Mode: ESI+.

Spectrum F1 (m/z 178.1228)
VERY STRONG (above 60% of base peak): 178.1230 [C11H16NO+ (precursor)]
STRONG (25-60%): 91.0545 [C7H7+ (C4H9NO lost)], 119.0494 [C8H7O+ (C3H9N lost)]
MEDIUM (5-25%): 58.0656 [C3H8N+ (C8H8O lost)]
WEAK (below 5%): 59.0735, 65.0388, 125.0192, 155.0297
Identity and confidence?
Ion formula C11H16NO+; adduct and structure open. RT 14.4 min.
Possible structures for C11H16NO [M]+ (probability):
- (3-formylphenyl)methyl-trimethylazanium, C[N+](C)(C)Cc1cccc(C=O)c1 (0.27)
- (2-formylphenyl)methyl-trimethylazanium, C[N+](C)(C)Cc1ccccc1C=O (0.27)
- trimethyl(phenacyl)azanium, C[N+](C)(C)CC(=O)c1ccccc1 (0.16)
- (4-formylphenyl)methyl-trimethylazanium, C[N+](C)(C)Cc1ccc(C=O)cc1 (0.04)
- not listed (0.26)

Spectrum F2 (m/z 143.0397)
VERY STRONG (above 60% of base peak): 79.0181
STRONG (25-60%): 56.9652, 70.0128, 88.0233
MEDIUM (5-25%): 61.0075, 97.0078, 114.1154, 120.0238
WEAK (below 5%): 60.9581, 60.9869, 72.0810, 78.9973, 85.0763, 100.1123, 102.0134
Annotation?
Not annotated. RT 14.5 min.

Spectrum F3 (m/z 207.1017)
VERY STRONG (above 60% of base peak): 207.1019 [C12H15O3+ (precursor)]
MEDIUM (5-25%): 137.0598 [C8H9O2+ (C4H6O lost)], 143.0857, 174.0677 [C11H10O2+•], 189.0912 [C12H13O2+ (H2O lost)]
WEAK (below 5%): 63.9880, 80.9721, 105.0702 [C8H9+ (C4H6O3 lost)], 128.0625 [C10H8+•], 146.0730, 151.0755 [C9H11O2+ (C3H4O lost)], 161.0961 [C11H13O+ (CH2O2 lost)], 171.0802, 179.1073 [C11H15O2+ (CO lost)], 192.0786
What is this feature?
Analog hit: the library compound | COc1ccc(C=CC(C)=O)cc1 | [M+H]+ | delta +30.0106 | +CH2O. So [M+H]+ of C12H14O3. Treat the relationship as a lead only. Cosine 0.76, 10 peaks. RT 14.7 min.

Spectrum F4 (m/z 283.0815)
VERY STRONG (above 60% of base peak): 265.0714 [C13H13O6+ (H2O lost)]
MEDIUM (5-25%): 177.0552 [C10H9O3+ (C3H6O4 lost)], 205.0504 [C11H9O4+ (C2H6O3 lost)], 247.0613 [C13H11O5+ (2 H2O lost)], 283.0811 [C13H15O7+ (precursor)]
WEAK (below 5%): 81.0608, 115.0556, 260.1496
What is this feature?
Ion C13H15O7+, likely [M+H]+ of C13H14O7; structure open. RT 13.7 min.

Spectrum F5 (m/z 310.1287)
VERY STRONG (above 60% of base peak): 310.1289 [C15H20NO6+ (precursor)]
STRONG (25-60%): 231.0656 [C13H11O4+ (C2H9NO2 lost)], 292.1179 [C15H18NO5+ (H2O lost)]
MEDIUM (5-25%): 163.0755 [C10H11O2+ (C5H9NO4 lost)]
WEAK (below 5%): 68.9849, 72.0447, 102.9635, 191.0704, 207.0652, 250.1078
Identity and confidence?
Ion formula C15H20NO6+; adduct and structure open. RT 13.6 min.

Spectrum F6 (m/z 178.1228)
VERY STRONG (above 60% of base peak): 178.1229 [C11H16NO+ (precursor)]
STRONG (25-60%): 91.0544 [C7H7+ (C4H9NO lost)], 119.0494 [C8H7O+ (C3H9N lost)]
MEDIUM (5-25%): 58.0656 [C3H8N+ (C8H8O lost)]
WEAK (below 5%): 59.0734, 88.0215
What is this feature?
Ion formula C11H16NO+; adduct and structure open. Class: Benzene and substituted derivatives. RT 14.8 min.
Possible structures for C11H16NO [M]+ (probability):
- (3-formylphenyl)methyl-trimethylazanium, C[N+](C)(C)Cc1cccc(C=O)c1 (0.28)
- (2-formylphenyl)methyl-trimethylazanium, C[N+](C)(C)Cc1ccccc1C=O (0.27)
- trimethyl(phenacyl)azanium, C[N+](C)(C)CC(=O)c1ccccc1 (0.16)
- (4-formylphenyl)methyl-trimethylazanium, C[N+](C)(C)Cc1ccc(C=O)cc1 (0.04)
- not listed (0.25)

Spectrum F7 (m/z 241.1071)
VERY STRONG (above 60% of base peak): 205.0863 [C12H13O3+ (2 H2O lost)], 223.0969 [C12H15O4+ (H2O lost)]
MEDIUM (5-25%): 135.0440 [C8H7O2+ (C4H10O3 lost)], 149.0603 [C9H9O2+ (C3H8O3 lost)], 179.0698 [C10H11O3+ (C2H6O2 lost)], 241.1073 [C12H17O5+ (precursor)]
WEAK (below 5%): 67.0546, 91.0540, 105.0698, 107.0855, 109.1016, 131.0858, 135.0810, 149.0968, 151.0759, 163.0390, 228.2654
What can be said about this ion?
Ion C12H17O5+, likely [M+H]+ of C12H16O5; structure open. RT 14.2 min.
Possible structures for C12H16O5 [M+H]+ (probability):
- CMPF, CCCc1oc(CCC(=O)O)c(C(=O)O)c1C (0.10)
- phenol A acid, Cc1c(C(C)C(C)O)cc(O)c(C(=O)O)c1O (0.09)
- 2,5-dipropylfuran-3,4-dicarboxylic acid, CCCc1oc(CCC)c(C(=O)O)c1C(=O)O (0.06)
- not listed (0.75)

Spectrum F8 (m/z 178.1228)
VERY STRONG (above 60% of base peak): 178.1229 [C11H16NO+ (precursor)]
STRONG (25-60%): 91.0545 [C7H7+ (C4H9NO lost)], 119.0494 [C8H7O+ (C3H9N lost)]
MEDIUM (5-25%): 58.0656 [C3H8N+ (C8H8O lost)]
WEAK (below 5%): 59.0733, 88.0217, 125.0188
What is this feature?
Ion formula C11H16NO+; adduct and structure open. Class: Benzene and substituted derivatives. RT 13.8 min.
Possible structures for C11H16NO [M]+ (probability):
- (3-formylphenyl)methyl-trimethylazanium, C[N+](C)(C)Cc1cccc(C=O)c1 (0.27)
- (2-formylphenyl)methyl-trimethylazanium, C[N+](C)(C)Cc1ccccc1C=O (0.27)
- trimethyl(phenacyl)azanium, C[N+](C)(C)CC(=O)c1ccccc1 (0.16)
- (4-formylphenyl)methyl-trimethylazanium, C[N+](C)(C)Cc1ccc(C=O)cc1 (0.04)
- not listed (0.26)

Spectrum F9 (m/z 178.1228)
VERY STRONG (above 60% of base peak): 178.1229 [C11H16NO+ (precursor)]
STRONG (25-60%): 91.0545 [C7H7+ (C4H9NO lost)], 119.0494 [C8H7O+ (C3H9N lost)]
MEDIUM (5-25%): 58.0656 [C3H8N+ (C8H8O lost)]
WEAK (below 5%): 59.0734, 68.9749, 125.0193, 155.0291
What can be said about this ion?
Ion formula C11H16NO+; adduct and structure open. RT 13.9 min.
Possible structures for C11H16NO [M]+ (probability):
- (3-formylphenyl)methyl-trimethylazanium, C[N+](C)(C)Cc1cccc(C=O)c1 (0.27)
- (2-formylphenyl)methyl-trimethylazanium, C[N+](C)(C)Cc1ccccc1C=O (0.27)
- trimethyl(phenacyl)azanium, C[N+](C)(C)CC(=O)c1ccccc1 (0.16)
- (4-formylphenyl)methyl-trimethylazanium, C[N+](C)(C)Cc1ccc(C=O)cc1 (0.04)
- not listed (0.26)

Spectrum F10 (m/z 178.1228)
VERY STRONG (above 60% of base peak): 178.1228 [C11H16NO+ (precursor)]
STRONG (25-60%): 91.0544 [C7H7+ (C4H9NO lost)], 119.0494 [C8H7O+ (C3H9N lost)]
MEDIUM (5-25%): 58.0655 [C3H8N+ (C8H8O lost)]
WEAK (below 5%): 83.9795, 108.9880
Which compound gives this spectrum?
Ion formula C11H16NO+; adduct and structure open. RT 14.5 min.
Possible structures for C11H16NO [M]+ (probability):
- (3-formylphenyl)methyl-trimethylazanium, C[N+](C)(C)Cc1cccc(C=O)c1 (0.27)
- (2-formylphenyl)methyl-trimethylazanium, C[N+](C)(C)Cc1ccccc1C=O (0.27)
- trimethyl(phenacyl)azanium, C[N+](C)(C)CC(=O)c1ccccc1 (0.16)
- (4-formylphenyl)methyl-trimethylazanium, C[N+](C)(C)Cc1ccc(C=O)cc1 (0.04)
- not listed (0.26)

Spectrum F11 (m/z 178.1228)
VERY STRONG (above 60% of base peak): 178.1229 [C11H16NO+ (precursor)]
STRONG (25-60%): 91.0544 [C7H7+ (C4H9NO lost)], 119.0494 [C8H7O+ (C3H9N lost)]
MEDIUM (5-25%): 58.0656 [C3H8N+ (C8H8O lost)]
WEAK (below 5%): 53.9607, 59.0733, 155.0280
Which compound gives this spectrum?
Ion formula C11H16NO+; adduct and structure open. Class: Benzene and substituted derivatives. RT 14.2 min.
Possible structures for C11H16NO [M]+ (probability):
- (3-formylphenyl)methyl-trimethylazanium, C[N+](C)(C)Cc1cccc(C=O)c1 (0.27)
- (2-formylphenyl)methyl-trimethylazanium, C[N+](C)(C)Cc1ccccc1C=O (0.27)
- trimethyl(phenacyl)azanium, C[N+](C)(C)CC(=O)c1ccccc1 (0.16)
- (4-formylphenyl)methyl-trimethylazanium, C[N+](C)(C)Cc1ccc(C=O)cc1 (0.04)
- not listed (0.26)

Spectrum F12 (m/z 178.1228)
VERY STRONG (above 60% of base peak): 178.1230 [C11H16NO+ (precursor)]
STRONG (25-60%): 91.0545 [C7H7+ (C4H9NO lost)], 119.0494 [C8H7O+ (C3H9N lost)]
MEDIUM (5-25%): 58.0656 [C3H8N+ (C8H8O lost)]
WEAK (below 5%): 59.0733, 65.0389, 93.0741, 125.0187, 155.0302
Annotation?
Ion formula C11H16NO+; adduct and structure open. RT 13.7 min.
Possible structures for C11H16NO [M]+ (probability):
- (3-formylphenyl)methyl-trimethylazanium, C[N+](C)(C)Cc1cccc(C=O)c1 (0.27)
- (2-formylphenyl)methyl-trimethylazanium, C[N+](C)(C)Cc1ccccc1C=O (0.27)
- trimethyl(phenacyl)azanium, C[N+](C)(C)CC(=O)c1ccccc1 (0.16)
- (4-formylphenyl)methyl-trimethylazanium, C[N+](C)(C)Cc1ccc(C=O)cc1 (0.04)
- not listed (0.26)

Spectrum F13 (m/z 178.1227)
VERY STRONG (above 60% of base peak): 178.1229 [C11H16NO+ (precursor)]
STRONG (25-60%): 91.0544 [C7H7+ (C4H9NO lost)], 119.0494 [C8H7O+ (C3H9N lost)]
MEDIUM (5-25%): 58.0656 [C3H8N+ (C8H8O lost)]
WEAK (below 5%): 59.0733, 65.0391, 88.0213, 125.0192, 161.1534
What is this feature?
Ion formula C11H16NO+; adduct and structure open. RT 14.1 min.
Possible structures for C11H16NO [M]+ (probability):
- (3-formylphenyl)methyl-trimethylazanium, C[N+](C)(C)Cc1cccc(C=O)c1 (0.27)
- (2-formylphenyl)methyl-trimethylazanium, C[N+](C)(C)Cc1ccccc1C=O (0.27)
- trimethyl(phenacyl)azanium, C[N+](C)(C)CC(=O)c1ccccc1 (0.16)
- (4-formylphenyl)methyl-trimethylazanium, C[N+](C)(C)Cc1ccc(C=O)cc1 (0.04)
- not listed (0.26)

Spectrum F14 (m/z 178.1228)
VERY STRONG (above 60% of base peak): 178.1229 [C11H16NO+ (precursor)]
STRONG (25-60%): 91.0544 [C7H7+ (C4H9NO lost)], 119.0494 [C8H7O+ (C3H9N lost)]
MEDIUM (5-25%): 58.0656 [C3H8N+ (C8H8O lost)]
WEAK (below 5%): 59.0733, 59.9328, 66.0791, 88.0214
What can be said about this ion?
Ion formula C11H16NO+; adduct and structure open. Class: Benzene and substituted derivatives. RT 14.7 min.
Possible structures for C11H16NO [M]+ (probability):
- (3-formylphenyl)methyl-trimethylazanium, C[N+](C)(C)Cc1cccc(C=O)c1 (0.28)
- (2-formylphenyl)methyl-trimethylazanium, C[N+](C)(C)Cc1ccccc1C=O (0.27)
- trimethyl(phenacyl)azanium, C[N+](C)(C)CC(=O)c1ccccc1 (0.16)
- (4-formylphenyl)methyl-trimethylazanium, C[N+](C)(C)Cc1ccc(C=O)cc1 (0.04)
- not listed (0.25)

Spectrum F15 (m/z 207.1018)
VERY STRONG (above 60% of base peak): 207.1019 [C12H15O3+ (precursor)]
MEDIUM (5-25%): 143.0858 [C11H11+ (CH2O2 + H2O lost)], 174.0679 [C11H10O2+•], 189.0914 [C12H13O2+ (H2O lost)]
WEAK (below 5%): 67.0028, 128.0628, 137.0601 [C8H9O2+ (C4H6O lost)], 151.0390 [C8H7O3+ (C4H8 lost)], 161.0964 [C11H13O+ (CH2O2 lost)], 171.0804 [C12H11O+ (2 H2O lost)]
Annotation?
Ion formula C12H15O3+; adduct and structure open. RT 14.6 min.

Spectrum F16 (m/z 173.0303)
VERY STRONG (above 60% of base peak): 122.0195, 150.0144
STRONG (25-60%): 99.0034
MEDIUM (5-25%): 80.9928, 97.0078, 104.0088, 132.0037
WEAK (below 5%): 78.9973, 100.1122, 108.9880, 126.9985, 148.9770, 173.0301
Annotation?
Not annotated. RT 14.3 min.

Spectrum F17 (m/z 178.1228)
VERY STRONG (above 60% of base peak): 178.1230 [C11H16NO+ (precursor)]
STRONG (25-60%): 91.0545 [C7H7+ (C4H9NO lost)], 119.0495 [C8H7O+ (C3H9N lost)]
MEDIUM (5-25%): 58.0656 [C3H8N+ (C8H8O lost)]
WEAK (below 5%): 59.0734, 65.0390, 65.0512, 88.0218, 101.0007, 151.8575, 159.8379, 159.9939, 173.1895
Annotation?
Ion formula C11H16NO+; adduct and structure open. RT 13.5 min.
Possible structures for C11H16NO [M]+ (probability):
- (3-formylphenyl)methyl-trimethylazanium, C[N+](C)(C)Cc1cccc(C=O)c1 (0.27)
- (2-formylphenyl)methyl-trimethylazanium, C[N+](C)(C)Cc1ccccc1C=O (0.27)
- trimethyl(phenacyl)azanium, C[N+](C)(C)CC(=O)c1ccccc1 (0.16)
- (4-formylphenyl)methyl-trimethylazanium, C[N+](C)(C)Cc1ccc(C=O)cc1 (0.04)
- not listed (0.26)

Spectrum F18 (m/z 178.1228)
VERY STRONG (above 60% of base peak): 178.1230 [C11H16NO+ (precursor)]
STRONG (25-60%): 58.0656 [C3H8N+ (C8H8O lost)], 91.0544 [C7H7+ (C4H9NO lost)], 119.0494 [C8H7O+ (C3H9N lost)]
What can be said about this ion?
Ion formula C11H16NO+; adduct and structure open. Class: Benzene and substituted derivatives. RT 14.9 min.
Possible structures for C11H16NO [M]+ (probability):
- (3-formylphenyl)methyl-trimethylazanium, C[N+](C)(C)Cc1cccc(C=O)c1 (0.27)
- (2-formylphenyl)methyl-trimethylazanium, C[N+](C)(C)Cc1ccccc1C=O (0.27)
- trimethyl(phenacyl)azanium, C[N+](C)(C)CC(=O)c1ccccc1 (0.16)
- (4-formylphenyl)methyl-trimethylazanium, C[N+](C)(C)Cc1ccc(C=O)cc1 (0.04)
- not listed (0.26)

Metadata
Organism: Eurotium cristatum
Study: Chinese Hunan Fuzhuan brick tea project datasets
